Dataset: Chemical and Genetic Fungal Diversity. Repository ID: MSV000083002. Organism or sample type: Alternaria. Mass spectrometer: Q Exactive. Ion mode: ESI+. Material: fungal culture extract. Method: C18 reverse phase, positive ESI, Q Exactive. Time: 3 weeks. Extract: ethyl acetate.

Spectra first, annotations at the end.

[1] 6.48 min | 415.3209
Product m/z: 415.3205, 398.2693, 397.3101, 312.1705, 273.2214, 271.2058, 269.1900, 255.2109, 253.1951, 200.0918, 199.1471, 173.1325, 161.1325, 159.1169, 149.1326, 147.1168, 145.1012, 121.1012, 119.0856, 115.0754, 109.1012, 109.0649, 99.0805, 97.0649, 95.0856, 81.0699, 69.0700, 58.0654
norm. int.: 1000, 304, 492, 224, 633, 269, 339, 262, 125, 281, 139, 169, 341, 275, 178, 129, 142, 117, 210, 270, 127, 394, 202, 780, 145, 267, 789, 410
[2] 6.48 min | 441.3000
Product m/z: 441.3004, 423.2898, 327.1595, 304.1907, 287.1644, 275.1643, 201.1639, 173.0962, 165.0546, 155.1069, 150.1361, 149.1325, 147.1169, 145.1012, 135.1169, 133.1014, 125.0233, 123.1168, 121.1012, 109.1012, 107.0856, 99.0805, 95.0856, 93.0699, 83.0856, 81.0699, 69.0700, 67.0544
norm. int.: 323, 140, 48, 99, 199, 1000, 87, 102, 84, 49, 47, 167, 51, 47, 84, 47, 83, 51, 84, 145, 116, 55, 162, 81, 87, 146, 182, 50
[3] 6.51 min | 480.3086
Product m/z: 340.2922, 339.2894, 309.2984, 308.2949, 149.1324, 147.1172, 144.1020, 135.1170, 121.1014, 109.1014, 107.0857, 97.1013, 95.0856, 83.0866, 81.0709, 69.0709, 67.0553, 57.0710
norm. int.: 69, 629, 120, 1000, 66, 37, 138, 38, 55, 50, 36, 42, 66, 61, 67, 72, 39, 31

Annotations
1 (415.3209): Composition C27H43O3+; not identified further.
Annotated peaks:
  415.3205 C27H43O3+ precursor
  397.3101 C27H41O2+ (loss of H2O)
  273.2214 C19H29O+
  271.2058 C19H27O+
  269.1900 C19H25O+
  255.2109 C19H27+
  253.1951 C19H25+
  173.1325 C13H17+
  161.1325 C12H17+
  159.1169 C12H15+
  149.1326 C11H17+
  147.1168 C11H15+
  145.1012 C11H13+
  121.1012 C9H13+
  119.0856 C9H11+
  115.0754 C6H11O2+
  109.1012 C8H13+
  109.0649 C7H9O+
  99.0805 C6H11O+
  97.0649 C6H9O+
  95.0856 C7H11+
  81.0699 C6H9+
  69.0700 C5H9+
2 (441.3000): Best ion formula, uncertain: C28H41O4+.
Annotated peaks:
  441.3004 C28H41O4+ precursor
  423.2898 C28H39O3+ (loss of H2O)
  327.1595 C20H23O4+
  287.1644 C18H23O3+
  275.1643 C17H23O3+
  201.1639 C15H21+
  173.0962 C12H13O+
  165.0546 C9H9O3+
  155.1069 C9H15O2+
  149.1325 C11H17+
  147.1169 C11H15+
  145.1012 C11H13+
  135.1169 C10H15+
  133.1014 C10H13+
  125.0233 C6H5O3+
  123.1168 C9H15+
  121.1012 C9H13+
  109.1012 C8H13+
  107.0856 C8H11+
  99.0805 C6H11O+
  95.0856 C7H11+
  93.0699 C7H9+
  83.0856 C6H11+
  81.0699 C6H9+
  69.0700 C5H9+
  67.0544 C5H7+
3 (480.3086): lysophosphatidylethanolamine; LPE 18:1; C23H46NO7P; [M+H]+. Double-bond position and branching are not determined.
Annotated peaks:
  339.2894 C21H39O3+
  308.2949 C20H38NO+
  149.1324 C11H17+
  144.1020 C7H14NO2+
  121.1014 C9H13+
  109.1014 C8H13+
  97.1013 C7H13+
  95.0856 C7H11+
  83.0866 C6H11+
  81.0709 C6H9+
  69.0709 C5H9+
